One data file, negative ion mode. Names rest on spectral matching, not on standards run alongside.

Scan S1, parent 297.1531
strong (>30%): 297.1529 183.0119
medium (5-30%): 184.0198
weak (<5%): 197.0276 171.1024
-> Likely formula C16H26O3S ([M-H]-, ion C16H25O3S-). Class: Benzene and substituted derivatives. RT 585 s. Collision energy 35.
Chance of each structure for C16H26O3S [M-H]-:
  19% 4-decan-3-ylbenzenesulfonic acid, CCCCCCCC(CC)c1ccc(S(=O)(=O)O)cc1
  7% 4-decan-2-ylbenzenesulfonic acid, CCCCCCCCC(C)c1ccc(S(=O)(=O)O)cc1
  5% 4-decylbenzenesulfonic acid, CCCCCCCCCCc1ccc(S(=O)(=O)O)cc1
  4% 4-decan-5-ylbenzenesulfonic acid, CCCCCC(CCCC)c1ccc(S(=O)(=O)O)cc1
  4% C10-LAS, CCCCCCC(CCC)c1ccc(S(=O)(=O)O)cc1
  61% not listed
Assigned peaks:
  297.1529: C16H25O3S- precursor
  197.0276: C9H9O3S- (loss of C7H16)
  184.0198: C8H8O3S-•
  183.0119: C8H7O3S- (loss of C8H18)
  171.1024: C9H15O3- (loss of C7H10S)

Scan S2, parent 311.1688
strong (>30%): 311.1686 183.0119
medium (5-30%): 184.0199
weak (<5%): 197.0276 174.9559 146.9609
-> Likely formula C17H28O3S ([M-H]-, ion C17H27O3S-). Class: Benzene and substituted derivatives. RT 586 s. Collision energy 35.
Chance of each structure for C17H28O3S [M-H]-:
  13% 4-undecan-3-ylbenzenesulfonic acid, CCCCCCCCC(CC)c1ccc(S(=O)(=O)O)cc1
  11% 4-undecan-6-ylbenzenesulfonic acid, CCCCCC(CCCCC)c1ccc(S(=O)(=O)O)cc1
  7% C11-LAS, CCCCCCC(CCCC)c1ccc(S(=O)(=O)O)cc1
  7% 4-undecan-2-ylbenzenesulfonic acid, CCCCCCCCCC(C)c1ccc(S(=O)(=O)O)cc1
  62% not listed
Assigned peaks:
  311.1686: C17H27O3S- precursor
  197.0276: C9H9O3S- (loss of C8H18)
  184.0199: C8H8O3S-•
  183.0119: C8H7O3S- (loss of C9H20)

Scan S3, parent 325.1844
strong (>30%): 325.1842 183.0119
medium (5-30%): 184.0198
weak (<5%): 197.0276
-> Ion formula C18H29O3S-; adduct and structure open. Class: Benzene and substituted derivatives. RT 586 s. Collision energy 35.
Assigned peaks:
  325.1842: C18H29O3S- precursor
  197.0276: C9H9O3S- (loss of C9H20)
  184.0198: C8H8O3S-•
  183.0119: C8H7O3S- (loss of C10H22)

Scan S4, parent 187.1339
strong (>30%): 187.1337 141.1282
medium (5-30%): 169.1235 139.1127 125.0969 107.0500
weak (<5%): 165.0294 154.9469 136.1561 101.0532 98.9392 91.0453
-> Ion formula C10H19O3-; adduct and structure open. Class: Fatty Acyls. RT 587 s. Collision energy 35.
Assigned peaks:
  187.1337: C10H19O3- precursor
  169.1235: C10H17O2- (loss of H2O)
  141.1282: C9H17O- (loss of CH2O2)
  139.1127: C9H15O- (loss of CH4O2)
  125.0969: C8H13O- (loss of C2H6O2)
  107.0500: C7H7O- (loss of C3H12O2)

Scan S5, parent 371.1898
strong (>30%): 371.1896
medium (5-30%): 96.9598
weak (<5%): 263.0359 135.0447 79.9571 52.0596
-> Ion formula C19H31O5S-; adduct and structure open. Class: Benzene and substituted derivatives. Another ion of the same compound would help confirm this. RT 587 s. Collision energy 35.
Assigned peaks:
  371.1896: C19H31O5S- precursor
  135.0447: C8H7O2-
  96.9598: HO4S-

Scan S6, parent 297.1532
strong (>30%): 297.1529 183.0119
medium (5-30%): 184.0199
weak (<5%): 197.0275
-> Ion formula C16H25O3S-; adduct and structure open. Class: Benzene and substituted derivatives. RT 590 s. Collision energy 35.
Assigned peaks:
  297.1529: C16H25O3S- precursor
  197.0275: C9H9O3S- (loss of C7H16)
  184.0199: C8H8O3S-•
  183.0119: C8H7O3S- (loss of C8H18)

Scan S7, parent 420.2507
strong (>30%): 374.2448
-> Ion formula C22H34N3O5-; adduct and structure open. Class: Benzene and substituted derivatives. RT 590 s. Collision energy 35.
Assigned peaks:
  374.2448: C21H32N3O3- (loss of CH2O2)

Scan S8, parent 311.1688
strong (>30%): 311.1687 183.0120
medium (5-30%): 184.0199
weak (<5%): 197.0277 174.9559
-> Likely formula C17H28O3S ([M-H]-, ion C17H27O3S-). Class: Benzene and substituted derivatives. RT 591 s. Collision energy 35.
Chance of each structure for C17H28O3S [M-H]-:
  13% 4-undecan-3-ylbenzenesulfonic acid, CCCCCCCCC(CC)c1ccc(S(=O)(=O)O)cc1
  11% 4-undecan-6-ylbenzenesulfonic acid, CCCCCC(CCCCC)c1ccc(S(=O)(=O)O)cc1
  7% C11-LAS, CCCCCCC(CCCC)c1ccc(S(=O)(=O)O)cc1
  7% 4-undecan-2-ylbenzenesulfonic acid, CCCCCCCCCC(C)c1ccc(S(=O)(=O)O)cc1
  62% not listed
Assigned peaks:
  311.1687: C17H27O3S- precursor
  197.0277: C9H9O3S- (loss of C8H18)
  184.0199: C8H8O3S-•
  183.0120: C8H7O3S- (loss of C9H20)

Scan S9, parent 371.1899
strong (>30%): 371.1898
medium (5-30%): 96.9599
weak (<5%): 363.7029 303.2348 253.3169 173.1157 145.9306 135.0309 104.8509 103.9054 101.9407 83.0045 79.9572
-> Ion formula C19H31O5S-; adduct and structure open. Class: Benzene and substituted derivatives. Another ion of the same compound would help confirm this. RT 592 s. Collision energy 35.
Assigned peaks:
  371.1898: C19H31O5S- precursor
  96.9599: HO4S-

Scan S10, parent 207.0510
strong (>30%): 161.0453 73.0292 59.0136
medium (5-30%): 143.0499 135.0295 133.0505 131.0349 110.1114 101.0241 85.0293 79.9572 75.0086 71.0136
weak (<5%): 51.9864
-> Ion formula C7H11O7-; adduct and structure open. Class: Organooxygen compounds. RT 593 s. Collision energy 35.
Assigned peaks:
  161.0453: C6H9O5- (loss of CH2O2)
  135.0295: C4H7O5- (loss of C3H4O2)
  133.0505: C5H9O4- (loss of C2H2O3)
  131.0349: C5H7O4- (loss of C2H4O3)
  101.0241: C4H5O3- (loss of C3H6O4)
  85.0293: C4H5O2- (loss of C3H6O5)
  75.0086: C2H3O3- (loss of C5H8O4)
  73.0292: C3H5O2- (loss of C4H6O5)
  71.0136: C3H3O2- (loss of C4H8O5)
  59.0136: C2H3O2- (loss of C5H8O5)

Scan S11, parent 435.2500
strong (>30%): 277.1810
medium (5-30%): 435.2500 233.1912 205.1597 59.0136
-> Likely formula C23H36N2O6 ([M-H]-, ion C23H35N2O6-). Class: Carboxylic acids and derivatives. RT 593 s. Collision energy 35.
Chance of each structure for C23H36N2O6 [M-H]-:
  22% CC(C)(C)c1cc(CCC(=O)OCCNC(=O)C(=O)NCCO)cc(C(C)(C)C)c1O (in silico)
  78% not listed
Assigned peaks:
  435.2500: C23H35N2O6- precursor
  277.1810: C17H25O3- (loss of C6H10N2O3)
  233.1912: C16H25O-
  205.1597: C14H21O-
  59.0136: C2H3O2-

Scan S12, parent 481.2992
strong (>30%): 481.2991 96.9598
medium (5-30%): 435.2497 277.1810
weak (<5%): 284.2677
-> Likely formula C27H46O5S ([M-H]-, ion C27H45O5S-). Class: Steroids and steroid derivatives. RT 594 s. Collision energy 35.
Chance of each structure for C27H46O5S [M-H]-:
  45% larsucosterol, CC(CCCC(C)(C)O)C1CCC2C3CC=C4CC(OS(=O)(=O)O)CCC4(C)C3CCC12C
  7% CC(C)CCCC(C)C1CCC2C3CC4OC45CC(OS(=O)(=O)O)CCC5(C)C3CCC12C
  5% hydroxycholesterol 3-sulfate, CC(C)C(O)CCC(C)C1CCC2C3CC=C4CC(OS(=O)(=O)O)CCC4(C)C3CCC12C
  4% hydroxycholesterol 24-sulfate, CC(C)C(CCC(C)C1CCC2C3CC=C4CC(O)CCC4(C)C3CCC12C)OS(=O)(=O)O
  4% CC(C)CCCC(C)C1CCC2C3C(O)C=C4CC(OS(=O)(=O)O)CCC4(C)C3CCC12C
  35% not listed
Assigned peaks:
  481.2991: C27H45O5S- precursor
  277.1810: C17H25O3-
  96.9598: HO4S-

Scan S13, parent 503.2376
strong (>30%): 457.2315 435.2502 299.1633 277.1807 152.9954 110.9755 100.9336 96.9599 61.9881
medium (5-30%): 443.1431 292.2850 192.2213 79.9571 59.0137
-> Ion formula C24H36N2NaO8-; adduct and structure open. Class: Carboxylic acids and derivatives. Another ion of the same compound would help confirm this. RT 595 s. Collision energy 35.
Assigned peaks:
  457.2315: C23H34N2NaO6- (loss of CH2O2)
  435.2502: C23H35N2O6- (loss of CHNaO2)
  299.1633: C17H24NaO3-
  277.1807: C17H25O3-
  59.0137: C2H3O2-

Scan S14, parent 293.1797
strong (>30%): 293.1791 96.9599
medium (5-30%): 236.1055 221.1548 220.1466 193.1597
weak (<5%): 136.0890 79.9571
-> Tentative: Myristyl sulfate (C14H30O4S, [M-H]-), CCCCCCCCCCCCCCOS(=O)(=O)O, or a close isomer. Branching and double-bond position are not determined by this spectrum. Compound class: Organic acids and derivatives / Organic sulfuric acids and derivatives. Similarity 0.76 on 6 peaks. RT 595 s. Collision energy 35.
Assigned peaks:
  293.1791: C14H29O4S- precursor
  221.1548: C14H21O2- (loss of H8O2S)
  96.9599: HO4S- (loss of C14H28)

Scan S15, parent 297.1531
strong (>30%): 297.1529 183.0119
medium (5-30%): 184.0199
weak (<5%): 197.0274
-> Ion formula C16H25O3S-; adduct and structure open. Class: Benzene and substituted derivatives. RT 595 s. Collision energy 35.
Assigned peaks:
  297.1529: C16H25O3S- precursor
  197.0274: C9H9O3S- (loss of C7H16)
  184.0199: C8H8O3S-•
  183.0119: C8H7O3S- (loss of C8H18)

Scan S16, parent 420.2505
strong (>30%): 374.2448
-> Best ion formula, uncertain: C22H34N3O5-. RT 596 s. Collision energy 35.
Assigned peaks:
  374.2448: C21H32N3O3- (loss of CH2O2)

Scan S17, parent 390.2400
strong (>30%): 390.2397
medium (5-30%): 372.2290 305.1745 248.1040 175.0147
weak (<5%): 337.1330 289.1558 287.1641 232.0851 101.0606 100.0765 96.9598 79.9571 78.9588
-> Ion formula C21H32N3O4-; adduct and structure open. RT 597 s. Collision energy 35.
Assigned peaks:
  390.2397: C21H32N3O4- precursor
  372.2290: C21H30N3O3- (loss of H2O)
  305.1745: C18H25O4- (loss of C3H7N3)
  289.1558: C16H21N2O3- (loss of C5H11NO)
  287.1641: C18H23O3- (loss of C3H9N3O)
  248.1040: C12H14N3O3- (loss of C9H18O)
  232.0851: C12H12N2O3-•
  101.0606: C5H9O2-
  100.0765: C5H10NO-

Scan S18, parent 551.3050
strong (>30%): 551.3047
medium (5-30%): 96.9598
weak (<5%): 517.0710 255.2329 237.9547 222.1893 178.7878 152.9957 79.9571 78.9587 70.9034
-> Likely formula C30H48O7S ([M-H]-, ion C30H47O7S-). RT 598 s. Collision energy 35.
Chance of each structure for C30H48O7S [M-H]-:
  6% CC1(C)CCC2(C(=O)O)CCC3(C)C(=CCC4C5(C)CC(O)C(OS(=O)(=O)O)C(C)(C)C5CCC43C)C2C1
  4% C=C(COS(=O)(=O)O)C1CCC2(C(=O)O)CCC3(C)C(CCC4C5(C)CCC(O)C(C)(C)C5CCC43C)C12
  90% not listed
Assigned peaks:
  551.3047: C30H47O7S- precursor
  255.2329: C16H31O2-
  96.9598: HO4S-

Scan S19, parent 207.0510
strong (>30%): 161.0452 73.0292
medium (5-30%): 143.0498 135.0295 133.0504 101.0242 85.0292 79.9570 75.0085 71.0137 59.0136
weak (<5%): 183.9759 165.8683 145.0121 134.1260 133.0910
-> Ion formula C7H11O7-; adduct and structure open. Class: Organooxygen compounds. RT 598 s. Collision energy 35.
Assigned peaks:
  161.0452: C6H9O5- (loss of CH2O2)
  135.0295: C4H7O5- (loss of C3H4O2)
  133.0504: C5H9O4- (loss of C2H2O3)
  101.0242: C4H5O3- (loss of C3H6O4)
  85.0292: C4H5O2- (loss of C3H6O5)
  75.0085: C2H3O3- (loss of C5H8O4)
  73.0292: C3H5O2- (loss of C4H6O5)
  71.0137: C3H3O2- (loss of C4H8O5)
  59.0136: C2H3O2- (loss of C5H8O5)

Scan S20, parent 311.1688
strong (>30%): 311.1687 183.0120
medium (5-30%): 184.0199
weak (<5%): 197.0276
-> Ion formula C17H27O3S-; adduct and structure open. Class: Benzene and substituted derivatives. RT 600 s. Collision energy 35.
Assigned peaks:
  311.1687: C17H27O3S- precursor
  197.0276: C9H9O3S- (loss of C8H18)
  184.0199: C8H8O3S-•
  183.0120: C8H7O3S- (loss of C9H20)

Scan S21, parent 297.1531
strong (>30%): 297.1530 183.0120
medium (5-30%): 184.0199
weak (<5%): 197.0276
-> Ion formula C16H25O3S-; adduct and structure open. Class: Benzene and substituted derivatives. RT 601 s. Collision energy 35.
Assigned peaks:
  297.1530: C16H25O3S- precursor
  197.0276: C9H9O3S- (loss of C7H16)
  184.0199: C8H8O3S-•
  183.0120: C8H7O3S- (loss of C8H18)

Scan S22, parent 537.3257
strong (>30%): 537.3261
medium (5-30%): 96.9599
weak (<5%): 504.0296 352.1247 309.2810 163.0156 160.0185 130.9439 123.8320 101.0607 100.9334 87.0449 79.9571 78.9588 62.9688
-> Likely formula C30H50O6S ([M-H]-, ion C30H49O6S-). RT 601 s. Collision energy 35.
Chance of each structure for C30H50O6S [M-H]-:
  13% CC(C)=CC(O)CC(C)C1CCC2(C)C3CCC4C(C)(CO)C(OS(=O)(=O)O)CCC45CC35CCC12C
  87% not listed
Assigned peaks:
  537.3261: C30H49O6S- precursor
  101.0607: C5H9O2-
  96.9599: HO4S-
  87.0449: C4H7O2-

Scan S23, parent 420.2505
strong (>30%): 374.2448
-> Best ion formula, uncertain: C22H34N3O5-. RT 602 s. Collision energy 35.
Assigned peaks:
  374.2448: C21H32N3O3- (loss of CH2O2)

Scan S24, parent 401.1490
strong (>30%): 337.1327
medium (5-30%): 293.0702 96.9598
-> No confident match or formula. RT 602 s. Collision energy 35.

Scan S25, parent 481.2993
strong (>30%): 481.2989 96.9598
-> Likely formula C27H46O5S ([M-H]-, ion C27H45O5S-). Class: Steroids and steroid derivatives. RT 603 s. Collision energy 35.
Chance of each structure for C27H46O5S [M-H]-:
  45% larsucosterol, CC(CCCC(C)(C)O)C1CCC2C3CC=C4CC(OS(=O)(=O)O)CCC4(C)C3CCC12C
  7% CC(C)CCCC(C)C1CCC2C3CC4OC45CC(OS(=O)(=O)O)CCC5(C)C3CCC12C
  5% hydroxycholesterol 3-sulfate, CC(C)C(O)CCC(C)C1CCC2C3CC=C4CC(OS(=O)(=O)O)CCC4(C)C3CCC12C
  4% hydroxycholesterol 24-sulfate, CC(C)C(CCC(C)C1CCC2C3CC=C4CC(O)CCC4(C)C3CCC12C)OS(=O)(=O)O
  4% CC(C)CCCC(C)C1CCC2C3C(O)C=C4CC(OS(=O)(=O)O)CCC4(C)C3CCC12C
  35% not listed
Assigned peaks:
  481.2989: C27H45O5S- precursor
  96.9598: HO4S-

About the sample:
Organism or sample type: Homo sapiens
Acquired on: Thermo Fusion Tribrid Orbitrap
Preparation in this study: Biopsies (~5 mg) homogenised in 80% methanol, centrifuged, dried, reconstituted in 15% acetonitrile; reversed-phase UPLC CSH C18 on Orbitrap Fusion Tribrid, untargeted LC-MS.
Run details: treatment: before FMT-AID; clinical group: ulcerative colitis; material: colon biopsy; factor: Pre-FMT; chromatography: Reversed phase; ACQUITY UPLC CSH C18 (100 x 1 mm, 1.7 um)
Project: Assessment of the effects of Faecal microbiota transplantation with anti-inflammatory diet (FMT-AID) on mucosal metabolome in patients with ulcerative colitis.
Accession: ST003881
